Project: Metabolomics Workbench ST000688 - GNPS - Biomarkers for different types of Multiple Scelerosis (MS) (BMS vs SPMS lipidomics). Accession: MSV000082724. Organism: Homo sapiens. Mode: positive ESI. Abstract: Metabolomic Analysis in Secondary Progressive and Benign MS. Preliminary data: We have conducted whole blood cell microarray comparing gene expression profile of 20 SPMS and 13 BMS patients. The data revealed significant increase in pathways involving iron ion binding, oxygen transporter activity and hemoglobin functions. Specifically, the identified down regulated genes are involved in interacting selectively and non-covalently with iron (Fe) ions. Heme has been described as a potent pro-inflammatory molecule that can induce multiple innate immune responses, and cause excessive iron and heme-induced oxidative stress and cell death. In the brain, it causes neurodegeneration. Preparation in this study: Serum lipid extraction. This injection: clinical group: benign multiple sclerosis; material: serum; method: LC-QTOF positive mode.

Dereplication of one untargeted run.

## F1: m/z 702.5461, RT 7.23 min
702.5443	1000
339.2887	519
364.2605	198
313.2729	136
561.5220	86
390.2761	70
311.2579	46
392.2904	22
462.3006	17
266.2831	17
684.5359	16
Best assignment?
C39H77NO7P+; most likely C39H76NO7P as [M+H]+. No structure assigned. Class: Glycerophospholipids.
Peak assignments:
  311.2579 C19H35O3+
  313.2729 C19H37O3+
  339.2887 C21H39O3+
  390.2761 C20H41NO4P+
  392.2904 C20H43NO4P+
  561.5220 C37H69O3+
  702.5443 C39H77NO7P+ precursor

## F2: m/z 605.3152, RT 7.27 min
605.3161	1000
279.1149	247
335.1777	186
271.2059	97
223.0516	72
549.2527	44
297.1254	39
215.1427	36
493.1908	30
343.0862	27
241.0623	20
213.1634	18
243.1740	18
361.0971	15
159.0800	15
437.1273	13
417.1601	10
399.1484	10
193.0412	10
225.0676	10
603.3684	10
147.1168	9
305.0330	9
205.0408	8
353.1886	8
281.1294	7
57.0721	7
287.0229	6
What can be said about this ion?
Tentative: Bis (2,4-di-tert-butylphenyl) pentaerythritol diphosphite (C33H50O6P2, [M+H]+), O1CC2(COP1Oc1ccc(C(C)(C)C)cc1C(C)(C)C)COP(Oc1ccc(C(C)(C)C)cc1C(C)(C)C)OC2, or a close isomer.
Peak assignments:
  159.0800 C11H11O+
  213.1634 C16H21+
  215.1427 C15H19O+
  223.0516 C11H12O3P+
  243.1740 C17H23O+
  271.2059 C19H27O+
  335.1777 C19H28O3P+
  605.3161 C33H51O6P2+ precursor

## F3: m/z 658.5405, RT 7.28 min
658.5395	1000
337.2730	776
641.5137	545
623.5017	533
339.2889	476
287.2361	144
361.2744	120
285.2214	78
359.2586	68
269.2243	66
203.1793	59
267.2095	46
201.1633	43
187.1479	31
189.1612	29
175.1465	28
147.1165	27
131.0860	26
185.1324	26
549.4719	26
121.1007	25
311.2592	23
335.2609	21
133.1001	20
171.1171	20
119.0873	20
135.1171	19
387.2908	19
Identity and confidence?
[M+NH4]+ of DG 38:6, C41H68O5 (rule-based lipid annotation).
Peak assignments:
  187.1479 C14H19+
  201.1633 C15H21+
  203.1793 C15H23+
  267.2095 C20H27+
  269.2243 C20H29+
  285.2214 C20H29O+
  287.2361 C20H31O+
  337.2730 C21H37O3+
  339.2889 C21H39O3+
  359.2586 C23H35O3+
  361.2744 C23H37O3+
  623.5017 C41H67O4+ (loss of H2O + NH3)
  641.5137 C41H69O5+ (loss of NH3)
  658.5395 C41H72NO5+ precursor

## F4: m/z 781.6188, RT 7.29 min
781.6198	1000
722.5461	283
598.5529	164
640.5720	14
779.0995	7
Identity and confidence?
C43H87N2NaO6P+; most likely C43H87N2O6P as [M+Na]+. No structure assigned. Class: Sphingolipids.
Peak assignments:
  640.5720 C37H80NNaO3P+
  722.5461 C40H78NNaO6P+ (loss of C3H9N)
  781.6198 C43H87N2NaO6P+ precursor

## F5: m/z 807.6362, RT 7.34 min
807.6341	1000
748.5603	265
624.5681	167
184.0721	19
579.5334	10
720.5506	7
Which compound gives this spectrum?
Lipid SM 40:2;O2 (C45H89N2O6P, [M+Na]+); chains and positions are not fixed.
Peak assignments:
  748.5603 C42H80NNaO6P+ (loss of C3H9N)
  807.6341 C45H89N2NaO6P+ precursor

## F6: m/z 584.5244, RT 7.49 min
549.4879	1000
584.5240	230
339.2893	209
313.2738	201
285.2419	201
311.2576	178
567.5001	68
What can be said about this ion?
Fragments are those of a diacylglycerol. Mass fits DG 32:1, C35H66O5, as [M+NH4]+.
Peak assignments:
  285.2419 C17H33O3+
  311.2576 C19H35O3+
  313.2738 C19H37O3+
  339.2893 C21H39O3+
  549.4879 C35H65O4+ (loss of H2O + NH3)
  567.5001 C35H67O5+ (loss of NH3)
  584.5240 C35H70NO5+ precursor

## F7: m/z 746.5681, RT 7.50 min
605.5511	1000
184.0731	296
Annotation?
The ion is C41H81NO8P+. Class: Glycerophospholipids.
Peak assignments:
  184.0731 C5H15NO4P+
  605.5511 C39H73O4+

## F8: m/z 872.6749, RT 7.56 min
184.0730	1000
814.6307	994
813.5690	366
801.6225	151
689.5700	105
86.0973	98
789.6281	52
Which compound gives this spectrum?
Unassigned.

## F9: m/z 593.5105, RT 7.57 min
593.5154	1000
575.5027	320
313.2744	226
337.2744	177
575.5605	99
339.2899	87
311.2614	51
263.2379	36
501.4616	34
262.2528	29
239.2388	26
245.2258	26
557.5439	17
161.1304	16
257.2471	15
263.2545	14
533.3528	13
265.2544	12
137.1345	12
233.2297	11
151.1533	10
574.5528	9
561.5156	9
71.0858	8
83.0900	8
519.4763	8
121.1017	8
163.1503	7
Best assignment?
C37H69O5+; most likely C37H68O5 as [M+H]+. No structure assigned. Class: Glycerolipids.
Peak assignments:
  245.2258 C18H29+
  257.2471 C16H33O2+
  263.2379 C18H31O+
  313.2744 C19H37O3+
  337.2744 C21H37O3+
  339.2899 C21H39O3+
  575.5027 C37H67O4+ (loss of H2O)
  593.5154 C37H69O5+ precursor

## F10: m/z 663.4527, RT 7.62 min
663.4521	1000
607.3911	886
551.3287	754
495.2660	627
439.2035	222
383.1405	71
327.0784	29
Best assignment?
C42H63O4P, seen as [M+H]+. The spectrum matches Tris(2,4-di-tert-butylphenyl)phosphate, CC(C)(C)c1ccc(OP(=O)(Oc2ccc(C(C)(C)C)cc2C(C)(C)C)Oc2ccc(C(C)(C)C)cc2C(C)(C)C)c(C(C)(C)C)c1 (MSI level 2). Class: Organic phosphoric acids and derivatives.
Peak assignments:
  383.1405 C22H24O4P+
  439.2035 C26H32O4P+
  495.2660 C30H40O4P+
  551.3287 C34H48O4P+
  607.3911 C38H56O4P+ (loss of C4H8)
  663.4521 C42H64O4P+ precursor

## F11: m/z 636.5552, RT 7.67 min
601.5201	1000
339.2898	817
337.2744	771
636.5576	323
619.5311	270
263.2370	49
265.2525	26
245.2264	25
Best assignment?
DG 18:1_18:2, C39H70O5, [M+NH4]+; diacylglycerol by its class-specific fragments.
Peak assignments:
  263.2370 C18H31O+
  337.2744 C21H37O3+
  339.2898 C21H39O3+
  601.5201 C39H69O4+ (loss of H2O + NH3)
  619.5311 C39H71O5+ (loss of NH3)
  636.5576 C39H74NO5+ precursor

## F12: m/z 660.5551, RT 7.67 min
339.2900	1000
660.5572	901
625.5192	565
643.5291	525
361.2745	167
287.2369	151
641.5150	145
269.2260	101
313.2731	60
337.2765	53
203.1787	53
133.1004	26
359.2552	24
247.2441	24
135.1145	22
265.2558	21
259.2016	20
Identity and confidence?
Fragments are those of a diacylglycerol. Mass fits DG 18:1_20:4, C41H70O5, as [M+NH4]+. Chain lengths come from the fragments; sn-positions and double-bond positions are open.
Peak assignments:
  203.1787 C15H23+
  269.2260 C20H29+
  287.2369 C20H31O+
  313.2731 C19H37O3+
  339.2900 C21H39O3+
  361.2745 C23H37O3+
  625.5192 C41H69O4+ (loss of H2O + NH3)
  643.5291 C41H71O5+ (loss of NH3)
  660.5572 C41H74NO5+ precursor

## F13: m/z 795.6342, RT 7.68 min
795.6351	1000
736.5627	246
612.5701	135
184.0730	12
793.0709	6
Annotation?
C44H89N2NaO6P+; most likely C44H89N2O6P as [M+Na]+. No structure assigned. Class: Sphingolipids.
Peak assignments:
  736.5627 C41H80NNaO6P+ (loss of C3H9N)
  795.6351 C44H89N2NaO6P+ precursor

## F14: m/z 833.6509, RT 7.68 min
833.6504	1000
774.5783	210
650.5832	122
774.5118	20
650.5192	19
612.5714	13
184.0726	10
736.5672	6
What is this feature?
Lipid SM 42:3;O2 (C47H91N2O6P, [M+Na]+); chains and positions are not fixed.
Peak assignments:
  774.5783 C44H82NNaO6P+ (loss of C3H9N)
  833.6504 C47H91N2NaO6P+ precursor

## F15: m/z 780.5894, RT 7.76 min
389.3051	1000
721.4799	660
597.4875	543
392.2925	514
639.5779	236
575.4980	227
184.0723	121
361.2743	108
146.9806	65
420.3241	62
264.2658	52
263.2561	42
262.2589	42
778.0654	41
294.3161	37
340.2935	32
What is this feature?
The ion is C45H83NO7P+. Class: Glycerophospholipids.
Peak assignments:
  184.0723 C5H15NO4P+
  361.2743 C23H37O3+
  389.3051 C25H41O3+

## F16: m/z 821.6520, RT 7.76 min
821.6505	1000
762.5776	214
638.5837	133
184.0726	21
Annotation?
C46H91N2NaO6P+; most likely C46H91N2O6P as [M+Na]+. No structure assigned. Class: Sphingolipids.
Peak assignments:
  762.5776 C43H82NNaO6P+ (loss of C3H9N)
  821.6505 C46H91N2NaO6P+ precursor

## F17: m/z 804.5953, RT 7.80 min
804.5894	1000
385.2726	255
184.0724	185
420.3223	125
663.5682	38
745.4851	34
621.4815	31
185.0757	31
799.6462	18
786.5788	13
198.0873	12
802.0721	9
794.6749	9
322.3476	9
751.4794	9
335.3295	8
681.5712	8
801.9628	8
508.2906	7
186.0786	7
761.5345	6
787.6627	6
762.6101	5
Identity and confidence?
The ion is C47H83NO7P+. Class: Glycerophospholipids.
Peak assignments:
  184.0724 C5H15NO4P+
  198.0873 C6H17NO4P+
  420.3223 C22H47NO4P+
  621.4815 C34H70O7P+
  786.5788 C47H81NO6P+ (loss of H2O)
  804.5894 C47H83NO7P+ precursor

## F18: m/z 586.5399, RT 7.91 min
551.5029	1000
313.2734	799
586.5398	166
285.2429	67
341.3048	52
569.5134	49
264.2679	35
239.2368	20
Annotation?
[M+NH4]+ of DG 16:0_16:0, C35H68O5 (rule-based lipid annotation). The spectrum gives chain length, not branching or attachment site.
Peak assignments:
  285.2429 C17H33O3+
  313.2734 C19H37O3+
  341.3048 C21H41O3+
  551.5029 C35H67O4+ (loss of H2O + NH3)
  569.5134 C35H69O5+ (loss of NH3)
  586.5398 C35H72NO5+ precursor

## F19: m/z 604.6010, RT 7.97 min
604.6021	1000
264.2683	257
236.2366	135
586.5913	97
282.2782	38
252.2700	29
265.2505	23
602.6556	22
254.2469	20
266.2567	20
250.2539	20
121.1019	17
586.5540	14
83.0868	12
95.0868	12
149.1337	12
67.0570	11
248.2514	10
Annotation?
Fragments are those of a ceramide. Mass fits Cer 40:1;O2, C40H79NO3, as [M+H-H2O]+.
Peak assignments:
  121.1019 C9H13+
  236.2366 C16H30N+
  250.2539 C17H32N+
  252.2700 C17H34N+
  254.2469 C16H32NO+
  264.2683 C18H34N+
  265.2505 C18H33O+
  282.2782 C18H36NO+
  586.5913 C40H76NO+ (loss of H2O)
  604.6021 C40H78NO2+ precursor

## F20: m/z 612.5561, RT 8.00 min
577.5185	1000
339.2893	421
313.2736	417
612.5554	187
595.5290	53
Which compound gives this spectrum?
Level 3: DG 16:0_18:1 | C37H70O5 | [M+NH4]+. Chain lengths come from the fragments; sn-positions and double-bond positions are open.
Peak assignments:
  313.2736 C19H37O3+
  339.2893 C21H39O3+
  577.5185 C37H69O4+ (loss of H2O + NH3)
  595.5290 C37H71O5+ (loss of NH3)
  612.5554 C37H74NO5+ precursor

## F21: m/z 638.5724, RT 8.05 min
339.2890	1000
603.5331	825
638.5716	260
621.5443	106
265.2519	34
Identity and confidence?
[M+NH4]+ of DG 18:1_18:1, C39H72O5 (rule-based lipid annotation). Double-bond positions are not determined.
Peak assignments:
  339.2890 C21H39O3+
  603.5331 C39H71O4+ (loss of H2O + NH3)
  621.5443 C39H73O5+ (loss of NH3)
  638.5716 C39H76NO5+ precursor

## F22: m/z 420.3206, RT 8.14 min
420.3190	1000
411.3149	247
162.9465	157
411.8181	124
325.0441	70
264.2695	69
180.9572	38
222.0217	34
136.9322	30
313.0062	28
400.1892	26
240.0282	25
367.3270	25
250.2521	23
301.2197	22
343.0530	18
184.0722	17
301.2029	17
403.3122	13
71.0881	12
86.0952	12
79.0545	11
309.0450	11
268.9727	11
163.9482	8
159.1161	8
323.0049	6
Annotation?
Not annotated.
